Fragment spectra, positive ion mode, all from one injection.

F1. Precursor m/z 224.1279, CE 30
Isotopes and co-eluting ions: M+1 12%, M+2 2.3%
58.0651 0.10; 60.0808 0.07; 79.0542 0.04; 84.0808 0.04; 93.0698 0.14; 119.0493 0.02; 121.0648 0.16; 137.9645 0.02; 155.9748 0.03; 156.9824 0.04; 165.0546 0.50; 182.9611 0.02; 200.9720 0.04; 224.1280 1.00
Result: Composition C12H18NO3+; not identified further. Eluted at 0.5 min.
Assigned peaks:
  m/z 58.0651 C3H8N+
  m/z 60.0808 C3H10N+
  m/z 79.0542 C6H7+
  m/z 84.0808 C5H10N+
  m/z 93.0698 C7H9+
  m/z 121.0648 C8H9O+
  m/z 165.0546 C9H9O3+
  m/z 224.1280 C12H18NO3+ precursor

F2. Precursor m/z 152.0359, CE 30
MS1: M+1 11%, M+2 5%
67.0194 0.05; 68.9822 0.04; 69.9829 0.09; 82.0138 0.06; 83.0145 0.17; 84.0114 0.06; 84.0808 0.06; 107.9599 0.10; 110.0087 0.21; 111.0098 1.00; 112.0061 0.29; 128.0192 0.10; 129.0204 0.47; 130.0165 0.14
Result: Unassigned. Eluted at 0.5 min.

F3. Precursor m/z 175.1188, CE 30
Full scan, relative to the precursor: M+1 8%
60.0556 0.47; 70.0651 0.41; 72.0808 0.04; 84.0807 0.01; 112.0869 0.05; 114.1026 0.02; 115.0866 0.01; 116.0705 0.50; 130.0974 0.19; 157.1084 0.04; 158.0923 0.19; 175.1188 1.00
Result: Arginine, C6H14N4O2, [M+H]+, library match (level 2). SMILES N=C(N)NCCCC(N)C(=O)O. Eluted at 0.5 min.
Assigned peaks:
  m/z 70.0651 C4H8N+
  m/z 72.0808 C4H10N+
  m/z 112.0869 C5H10N3+
  m/z 114.1026 C5H12N3+
  m/z 115.0866 C5H11N2O+
  m/z 116.0705 C5H10NO2+ (*CCCC(N)C(=O)O)
  m/z 130.0974 C5H12N3O+
  m/z 157.1084 C6H13N4O+
  m/z 158.0923 C6H12N3O2+
  m/z 175.1188 C6H15N4O2+ precursor

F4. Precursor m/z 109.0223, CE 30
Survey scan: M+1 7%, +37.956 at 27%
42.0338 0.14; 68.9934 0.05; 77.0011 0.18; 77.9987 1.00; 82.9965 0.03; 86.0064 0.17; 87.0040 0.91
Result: Unknown. Eluted at 0.3 min.

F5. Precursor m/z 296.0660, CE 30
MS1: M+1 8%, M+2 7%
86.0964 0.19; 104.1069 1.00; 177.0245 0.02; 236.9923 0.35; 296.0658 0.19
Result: Glycero-3-phosphocholine, C[N+](C)(C)CCOP(=O)([O-])OCC(O)CO; C8H20NO6P, [M+K]+. No standard was run. Likely class: Glycerophospholipids. Eluted at 0.6 min.
Assigned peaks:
  m/z 86.0964 C5H12N+
  m/z 104.1069 C5H14NO+ choline
  m/z 236.9923 C5H11KO6P+ (*CCOP(=O)([O-])OCC(O)CO)
  m/z 296.0658 C8H20KNO6P+ precursor
Ranked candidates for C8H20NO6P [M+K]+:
  Glycero-3-phosphocholine, C[N+](C)(C)CCOP(=O)([O-])OCC(O)CO 0.95
  not listed 0.05

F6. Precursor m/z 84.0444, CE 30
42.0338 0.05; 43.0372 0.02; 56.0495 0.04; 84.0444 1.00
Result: Composition C4H6NO+; not identified further. Eluted at 0.1 min.
Assigned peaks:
  m/z 42.0338 C2H4N+
  m/z 56.0495 C3H6N+
  m/z 84.0444 C4H6NO+ precursor

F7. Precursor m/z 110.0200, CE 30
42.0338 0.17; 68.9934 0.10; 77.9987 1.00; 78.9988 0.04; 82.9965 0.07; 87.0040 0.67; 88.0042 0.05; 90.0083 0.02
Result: No annotation. Eluted at 0.3 min.

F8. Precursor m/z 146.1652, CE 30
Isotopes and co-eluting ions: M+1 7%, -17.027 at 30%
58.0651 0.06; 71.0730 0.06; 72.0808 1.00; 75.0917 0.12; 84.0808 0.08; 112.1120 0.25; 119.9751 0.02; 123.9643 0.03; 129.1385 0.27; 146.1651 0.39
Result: C7H19N3, seen as [M+H]+. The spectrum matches spermidine, NCCCCNCCCN (MSI level 2). No standard was run, so an isomer is possible. Eluted at 0.5 min.
Assigned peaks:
  m/z 58.0651 C3H8N+
  m/z 72.0808 C4H10N+ (*CCCCN)
  m/z 75.0917 C3H11N2+
  m/z 129.1385 C7H17N2+
  m/z 146.1651 C7H20N3+ precursor

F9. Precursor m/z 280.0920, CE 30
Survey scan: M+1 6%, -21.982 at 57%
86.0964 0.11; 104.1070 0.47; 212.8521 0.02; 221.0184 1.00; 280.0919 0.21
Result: Glycero-3-phosphocholine, C[N+](C)(C)CCOP(=O)([O-])OCC(O)CO; C8H20NO6P, [M+Na]+. No standard was run. Likely class: Glycerophospholipids. Eluted at 0.6 min.
Assigned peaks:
  m/z 86.0964 C5H12N+
  m/z 104.1070 C5H14NO+ choline
  m/z 221.0184 C5H11NaO6P+ (*CCOP(=O)([O-])OCC(O)CO)
  m/z 280.0919 C8H20NNaO6P+ precursor
Ranked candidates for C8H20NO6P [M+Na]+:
  Glycero-3-phosphocholine, C[N+](C)(C)CCOP(=O)([O-])OCC(O)CO 0.98
  not listed 0.02

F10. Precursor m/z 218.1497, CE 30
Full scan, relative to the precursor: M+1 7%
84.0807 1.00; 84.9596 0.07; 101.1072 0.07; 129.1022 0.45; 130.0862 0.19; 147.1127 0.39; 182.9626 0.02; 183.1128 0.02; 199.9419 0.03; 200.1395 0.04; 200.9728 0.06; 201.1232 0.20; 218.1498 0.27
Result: Composition C9H20N3O3+; not identified further. Likely class: Carboxylic acids and derivatives. Eluted at 0.5 min.
Assigned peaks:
  m/z 84.0807 C5H10N+
  m/z 101.1072 C5H13N2+
  m/z 129.1022 C6H13N2O+
  m/z 130.0862 C6H12NO2+
  m/z 147.1127 C6H15N2O2+
  m/z 201.1232 C9H17N2O3+
  m/z 218.1498 C9H20N3O3+ precursor

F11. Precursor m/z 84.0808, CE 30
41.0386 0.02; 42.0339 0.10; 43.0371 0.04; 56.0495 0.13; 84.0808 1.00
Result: Composition C5H10N+; not identified further. Eluted at 0.1 min.
Assigned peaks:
  m/z 41.0386 C3H5+
  m/z 42.0339 C2H4N+
  m/z 56.0495 C3H6N+
  m/z 84.0808 C5H10N+ precursor
Ranked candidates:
  Pentanenitrile, CCCCC#N as [M+H]+ 0.12
  piperidin-4-ol, OC1CCNCC1 as [M+H-H2O]+ 0.03
  not listed 0.85

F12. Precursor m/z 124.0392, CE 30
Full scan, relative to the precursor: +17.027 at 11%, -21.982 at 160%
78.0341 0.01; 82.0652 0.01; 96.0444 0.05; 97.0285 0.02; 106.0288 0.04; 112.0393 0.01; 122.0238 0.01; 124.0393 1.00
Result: C6H6NO2+; most likely C6H5NO2 as [M+H]+. No structure assigned. Eluted at 0.3 min.
Assigned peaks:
  m/z 78.0341 C5H4N+
  m/z 96.0444 C5H6NO+
  m/z 97.0285 C5H5O2+
  m/z 106.0288 C6H4NO+
  m/z 124.0393 C6H6NO2+ precursor
Ranked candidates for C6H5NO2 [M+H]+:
  Picolinic acid, O=C(O)c1ccccn1 0.16
  nicotinic acid, O=C(O)c1cccnc1 0.10
  5-iminocyclohex-3-ene-1,2-dione, N=C1C=CC(=O)C(=O)C1 0.09
  5-iminocyclohex-2-ene-1,4-dione, N=C1CC(=O)C=CC1=O 0.05
  not listed 0.60

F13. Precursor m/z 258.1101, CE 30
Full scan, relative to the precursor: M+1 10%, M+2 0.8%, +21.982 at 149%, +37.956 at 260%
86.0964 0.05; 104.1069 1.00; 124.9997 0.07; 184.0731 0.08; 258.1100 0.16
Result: [M+H]+ of Glycero-3-phosphocholine (C8H20NO6P); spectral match. C[N+](C)(C)CCOP(=O)([O-])OCC(O)CO. Compound class: Lipids and lipid-like molecules / Glycerophospholipids. Eluted at 0.6 min.
Assigned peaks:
  m/z 86.0964 C5H12N+
  m/z 104.1069 C5H14NO+
  m/z 124.9997 C2H6O4P+
  m/z 184.0731 C5H15NO4P+
  m/z 258.1100 C8H21NO6P+ precursor

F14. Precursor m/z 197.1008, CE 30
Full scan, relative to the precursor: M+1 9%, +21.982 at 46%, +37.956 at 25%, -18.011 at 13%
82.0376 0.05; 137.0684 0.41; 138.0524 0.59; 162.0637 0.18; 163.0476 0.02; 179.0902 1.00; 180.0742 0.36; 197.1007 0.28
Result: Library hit: Arginine; C6H14N4O2; [M+Na]+; N=C(N)NCCCC(N)C(=O)O. Belongs to Carboxylic acids and derivatives. Eluted at 0.6 min.
Assigned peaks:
  m/z 137.0684 C5H10N2NaO+
  m/z 138.0524 C5H9NNaO2+
  m/z 179.0902 C6H12N4NaO+
  m/z 180.0742 C6H11N3NaO2+
  m/z 197.1007 C6H14N4NaO2+ precursor

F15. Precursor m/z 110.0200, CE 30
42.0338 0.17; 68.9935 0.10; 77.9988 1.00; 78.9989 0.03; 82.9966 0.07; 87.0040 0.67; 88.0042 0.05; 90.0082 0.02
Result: Unassigned. Eluted at 0.2 min.

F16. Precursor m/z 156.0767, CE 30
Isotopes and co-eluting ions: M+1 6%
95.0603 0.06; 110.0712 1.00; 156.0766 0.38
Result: Composition C6H10N3O2+; not identified further. Likely class: Carboxylic acids and derivatives. May be an in-source fragment. Eluted at 0.5 min.
Assigned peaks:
  m/z 95.0603 C5H7N2+
  m/z 110.0712 C5H8N3+
  m/z 156.0766 C6H10N3O2+ precursor

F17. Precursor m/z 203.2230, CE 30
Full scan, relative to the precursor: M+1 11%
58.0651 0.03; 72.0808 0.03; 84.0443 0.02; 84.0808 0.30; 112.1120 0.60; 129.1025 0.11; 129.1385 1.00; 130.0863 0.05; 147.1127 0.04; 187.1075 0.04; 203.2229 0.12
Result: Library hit: Spermine; C10H26N4; [M+H]+; NCCCNCCCCNCCCN. (Organonitrogen compounds). Eluted at 0.5 min.
Assigned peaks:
  m/z 58.0651 C3H8N+
  m/z 72.0808 C4H10N+
  m/z 84.0808 C5H10N+
  m/z 129.1385 C7H17N2+ (*CCCCNCCCN)
  m/z 203.2229 C10H27N4+ precursor

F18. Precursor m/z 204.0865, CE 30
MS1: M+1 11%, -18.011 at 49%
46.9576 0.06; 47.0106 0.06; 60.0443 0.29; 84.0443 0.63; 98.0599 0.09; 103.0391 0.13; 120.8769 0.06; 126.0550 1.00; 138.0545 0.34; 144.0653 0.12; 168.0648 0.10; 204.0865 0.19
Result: Composition C8H14NO5+; not identified further. Likely class: Organooxygen compounds. Eluted at 0.4 min.
Assigned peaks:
  m/z 60.0443 C2H6NO+
  m/z 84.0443 C4H6NO+
  m/z 98.0599 C5H8NO+
  m/z 103.0391 C4H7O3+
  m/z 126.0550 C6H8NO2+
  m/z 138.0545 C7H8NO2+
  m/z 144.0653 C6H10NO3+
  m/z 168.0648 C8H10NO3+
  m/z 204.0865 C8H14NO5+ precursor

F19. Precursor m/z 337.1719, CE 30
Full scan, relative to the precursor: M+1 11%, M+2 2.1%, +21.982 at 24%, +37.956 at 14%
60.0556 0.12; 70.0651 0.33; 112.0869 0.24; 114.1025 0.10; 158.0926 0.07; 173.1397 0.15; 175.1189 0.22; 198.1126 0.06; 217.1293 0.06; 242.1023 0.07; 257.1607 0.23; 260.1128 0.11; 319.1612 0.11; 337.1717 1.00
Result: C12H25N4O7+; most likely C12H24N4O7 as [M+H]+. No structure assigned. Eluted at 0.6 min.
Assigned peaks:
  m/z 70.0651 C4H8N+
  m/z 112.0869 C5H10N3+
  m/z 114.1025 C5H12N3+
  m/z 158.0926 C6H12N3O2+
  m/z 173.1397 C7H17N4O+
  m/z 175.1189 C6H15N4O2+
  m/z 198.1126 C10H16NO3+
  m/z 217.1293 C8H17N4O3+
  m/z 242.1023 C11H16NO5+
  m/z 257.1607 C11H21N4O3+
  m/z 260.1128 C11H18NO6+
  m/z 319.1612 C12H23N4O6+
  m/z 337.1717 C12H25N4O7+ precursor
Ranked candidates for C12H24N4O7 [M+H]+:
  N2-Fructopyranosylarginine, N=C(N)NCCCC(NCC1(O)OCC(O)C(O)C1O)C(=O)O 0.22
  NC(N)=NCCCC(NCC(=O)C(O)C(O)C(O)CO)C(=O)O 0.09
  NC(N)=NCCCC(NC1C(O)OC(CO)C(O)C1O)C(=O)O 0.05
  not listed 0.64

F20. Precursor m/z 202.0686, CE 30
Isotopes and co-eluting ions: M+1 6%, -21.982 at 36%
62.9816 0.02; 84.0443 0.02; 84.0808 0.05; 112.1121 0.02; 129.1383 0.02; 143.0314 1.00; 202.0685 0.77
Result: C6H13NNaO5+; most likely C6H13NO5 as [M+Na]+. No structure assigned. Eluted at 0.6 min.
Assigned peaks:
  m/z 84.0808 C5H10N+
  m/z 143.0314 C4H8NaO4+
  m/z 202.0685 C6H13NNaO5+ precursor
Ranked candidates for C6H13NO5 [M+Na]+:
  Glucosamine, NC1C(O)OC(CO)C(O)C1O 0.30
  2-amino-3,4,5,6-tetrahydroxyhexanal, NC(C=O)C(O)C(O)C(O)CO 0.10
  6-iminohexane-1,2,3,4,5-pentol, N=CC(O)C(O)C(O)C(O)CO 0.03
  not listed 0.57

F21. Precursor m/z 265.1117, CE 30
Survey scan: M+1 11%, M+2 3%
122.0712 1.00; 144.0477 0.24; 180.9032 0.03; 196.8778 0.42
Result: Composition C12H17N4OS+; not identified further. Likely class: Diazines. Eluted at 0.6 min.
Assigned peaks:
  m/z 122.0712 C6H8N3+
  m/z 144.0477 C6H10NOS+

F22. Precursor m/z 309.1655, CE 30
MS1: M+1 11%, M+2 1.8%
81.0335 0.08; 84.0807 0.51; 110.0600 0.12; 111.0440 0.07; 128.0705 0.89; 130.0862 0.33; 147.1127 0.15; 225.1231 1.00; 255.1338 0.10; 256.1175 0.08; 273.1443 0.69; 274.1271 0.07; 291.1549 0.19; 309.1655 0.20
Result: [M+H]+ of fructosyl-lysine (C12H24N2O7); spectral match. NC(CCCCNCC(=O)C(O)C(O)C(O)CO)C(=O)O. Class: Organic acids and derivatives / Carboxylic acids and derivatives. Eluted at 0.5 min.
Assigned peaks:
  m/z 81.0335 C5H5O+
  m/z 84.0807 C5H10N+
  m/z 110.0600 C6H8NO+
  m/z 111.0440 C6H7O2+
  m/z 128.0705 C6H10NO2+
  m/z 130.0862 C6H12NO2+ (*CCCCC(N)C(=O)O)
  m/z 147.1127 C6H15N2O2+ (*NCCCCC(N)C(=O)O)
  m/z 225.1231 C11H17N2O3+
  m/z 255.1338 C12H19N2O4+
  m/z 256.1175 C12H18NO5+
  m/z 273.1443 C12H21N2O5+
  m/z 291.1549 C12H23N2O6+
  m/z 309.1655 C12H25N2O7+ precursor

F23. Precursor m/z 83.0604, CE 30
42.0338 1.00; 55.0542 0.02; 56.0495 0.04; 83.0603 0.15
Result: Composition C4H7N2+; not identified further. Eluted at 0.3 min.
Assigned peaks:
  m/z 42.0338 C2H4N+
  m/z 83.0603 C4H7N2+ precursor

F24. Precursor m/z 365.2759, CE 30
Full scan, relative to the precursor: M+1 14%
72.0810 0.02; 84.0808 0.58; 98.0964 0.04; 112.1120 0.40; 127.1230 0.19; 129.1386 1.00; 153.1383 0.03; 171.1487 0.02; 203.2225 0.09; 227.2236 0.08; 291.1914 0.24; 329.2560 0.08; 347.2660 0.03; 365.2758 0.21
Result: C16H37N4O5+; most likely C16H36N4O5 as [M+H]+. No structure assigned. Likely class: Organooxygen compounds. Eluted at 0.5 min.
Assigned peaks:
  m/z 84.0808 C5H10N+
  m/z 98.0964 C6H12N+
  m/z 112.1120 C7H14N+
  m/z 127.1230 C7H15N2+
  m/z 129.1386 C7H17N2+
  m/z 203.2225 C10H27N4+
  m/z 227.2236 C12H27N4+
  m/z 291.1914 C13H27N2O5+
  m/z 365.2758 C16H37N4O5+ precursor

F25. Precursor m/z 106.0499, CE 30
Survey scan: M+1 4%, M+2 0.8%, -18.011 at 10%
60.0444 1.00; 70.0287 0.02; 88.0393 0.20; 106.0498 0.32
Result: SERINE, NC(CO)C(=O)O; C3H7NO3, [M+H]+. No standard was run. Likely class: Carboxylic acids and derivatives. Eluted at 0.6 min.
Assigned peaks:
  m/z 60.0444 C2H6NO+
  m/z 88.0393 C3H6NO2+
  m/z 106.0498 C3H8NO3+ precursor
Ranked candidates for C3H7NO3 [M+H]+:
  SERINE, NC(CO)C(=O)O 0.92
  not listed 0.08

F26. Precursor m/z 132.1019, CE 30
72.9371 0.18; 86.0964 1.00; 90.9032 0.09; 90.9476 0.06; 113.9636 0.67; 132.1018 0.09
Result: C6H14NO2+; most likely C6H13NO2 as [M+H]+. No structure assigned. Likely class: Carboxylic acids and derivatives. Eluted at 0.1 min.
Assigned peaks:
  m/z 86.0964 C5H12N+
  m/z 132.1018 C6H14NO2+ precursor
Ranked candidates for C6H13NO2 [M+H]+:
  Leucine, CC(C)CC(N)C(=O)O 0.28
  Isoleucine, CCC(C)C(N)C(=O)O 0.12
  Norleucine, CCCCC(N)C(=O)O 0.05
  not listed 0.55

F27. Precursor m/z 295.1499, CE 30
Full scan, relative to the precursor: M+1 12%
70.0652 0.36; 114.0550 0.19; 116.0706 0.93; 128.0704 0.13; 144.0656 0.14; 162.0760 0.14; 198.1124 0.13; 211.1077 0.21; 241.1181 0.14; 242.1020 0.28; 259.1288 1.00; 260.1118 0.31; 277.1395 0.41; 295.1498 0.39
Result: C11H23N2O7+; most likely C11H22N2O7 as [M+H]+. No structure assigned. Likely class: Carboxylic acids and derivatives. Eluted at 0.5 min.
Assigned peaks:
  m/z 70.0652 C4H8N+
  m/z 114.0550 C5H8NO2+
  m/z 116.0706 C5H10NO2+
  m/z 128.0704 C6H10NO2+
  m/z 144.0656 C6H10NO3+
  m/z 162.0760 C6H12NO4+
  m/z 198.1124 C10H16NO3+
  m/z 211.1077 C10H15N2O3+
  m/z 241.1181 C11H17N2O4+
  m/z 242.1020 C11H16NO5+
  m/z 259.1288 C11H19N2O5+
  m/z 260.1118 C11H18NO6+
  m/z 277.1395 C11H21N2O6+
  m/z 295.1498 C11H23N2O7+ precursor
Ranked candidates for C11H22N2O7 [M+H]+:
  NCCCC(NCC(=O)C(O)C(O)C(O)CO)C(=O)O 0.15
  NC(CCCNCC(=O)C(O)C(O)C(O)CO)C(=O)O (in silico) 0.12
  NC(CCCNCC1(O)OCC(O)C(O)C1O)C(=O)O 0.04
  not listed 0.69

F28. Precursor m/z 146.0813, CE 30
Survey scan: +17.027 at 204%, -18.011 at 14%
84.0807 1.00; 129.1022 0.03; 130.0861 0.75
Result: Composition C6H12NO3+; not identified further. Eluted at 0.6 min.
Assigned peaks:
  m/z 84.0807 C5H10N+

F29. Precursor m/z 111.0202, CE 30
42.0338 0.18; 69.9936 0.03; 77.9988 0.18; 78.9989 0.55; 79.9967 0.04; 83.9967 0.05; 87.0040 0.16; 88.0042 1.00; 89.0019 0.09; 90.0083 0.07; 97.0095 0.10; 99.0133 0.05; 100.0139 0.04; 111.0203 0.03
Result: No annotation. Eluted at 0.2 min.

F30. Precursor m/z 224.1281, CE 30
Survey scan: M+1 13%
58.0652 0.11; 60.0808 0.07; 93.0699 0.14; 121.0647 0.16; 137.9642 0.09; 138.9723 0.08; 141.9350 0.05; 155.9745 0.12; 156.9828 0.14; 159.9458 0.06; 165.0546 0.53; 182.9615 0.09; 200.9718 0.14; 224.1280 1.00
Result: Composition C12H18NO3+; not identified further. Eluted at 0.0 min.
Assigned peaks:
  m/z 58.0652 C3H8N+
  m/z 60.0808 C3H10N+
  m/z 93.0699 C7H9+
  m/z 121.0647 C8H9O+
  m/z 165.0546 C9H9O3+
  m/z 224.1280 C12H18NO3+ precursor

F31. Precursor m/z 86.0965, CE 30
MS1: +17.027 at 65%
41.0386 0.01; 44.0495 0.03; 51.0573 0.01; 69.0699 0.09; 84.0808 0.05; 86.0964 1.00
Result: Composition C5H12N+; not identified further. May be an in-source fragment. Eluted at 0.5 min.
Assigned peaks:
  m/z 41.0386 C3H5+
  m/z 44.0495 C2H6N+
  m/z 69.0699 C5H9+
  m/z 86.0964 C5H12N+ precursor

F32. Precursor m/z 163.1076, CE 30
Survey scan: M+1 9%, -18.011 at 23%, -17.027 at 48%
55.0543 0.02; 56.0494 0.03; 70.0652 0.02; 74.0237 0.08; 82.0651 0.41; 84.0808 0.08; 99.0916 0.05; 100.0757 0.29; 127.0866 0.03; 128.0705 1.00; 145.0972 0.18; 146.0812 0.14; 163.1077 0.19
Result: [M+H]+, C6H14N2O3, NCC(O)CCC(N)C(=O)O, 5-hydroxylysine [level 2]. Belongs to Organic acids and derivatives > Carboxylic acids and derivatives. Eluted at 0.5 min.
Assigned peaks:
  m/z 55.0543 C4H7+
  m/z 56.0494 C3H6N+
  m/z 74.0237 C2H4NO2+
  m/z 82.0651 C5H8N+
  m/z 84.0808 C5H10N+
  m/z 99.0916 C5H11N2+
  m/z 100.0757 C5H10NO+
  m/z 127.0866 C6H11N2O+
  m/z 128.0705 C6H10NO2+
  m/z 145.0972 C6H13N2O2+
  m/z 146.0812 C6H12NO3+
  m/z 163.1077 C6H15N2O3+ precursor

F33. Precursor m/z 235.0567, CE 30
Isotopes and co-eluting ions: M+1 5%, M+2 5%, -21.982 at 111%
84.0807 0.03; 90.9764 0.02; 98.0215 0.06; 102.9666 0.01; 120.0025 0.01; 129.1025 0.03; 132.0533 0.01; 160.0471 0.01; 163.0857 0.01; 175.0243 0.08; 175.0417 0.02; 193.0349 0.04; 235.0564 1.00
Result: Composition C6H13KN4NaO2+; not identified further. Another ion of the same compound would help confirm this. Eluted at 0.6 min.
Assigned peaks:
  m/z 84.0807 C5H10N+
  m/z 98.0215 C2H5NNaO2+
  m/z 129.1025 C6H13N2O+
  m/z 175.0243 C5H9KN2NaO+
  m/z 193.0349 C5H11KN2NaO2+
  m/z 235.0564 C6H13KN4NaO2+ precursor

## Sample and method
Organism: Lacticaseibacillus casei
Instrument: Thermo Orbitrap Exploris 120
Sample: medium: MRS; treatment: hydrogen peroxide oxidative stress; material: bacterial cells; time: 2 hours; method: positive ion mode, reversed phase; dose: 1.5 mM; genotype: evolved strain
Dataset: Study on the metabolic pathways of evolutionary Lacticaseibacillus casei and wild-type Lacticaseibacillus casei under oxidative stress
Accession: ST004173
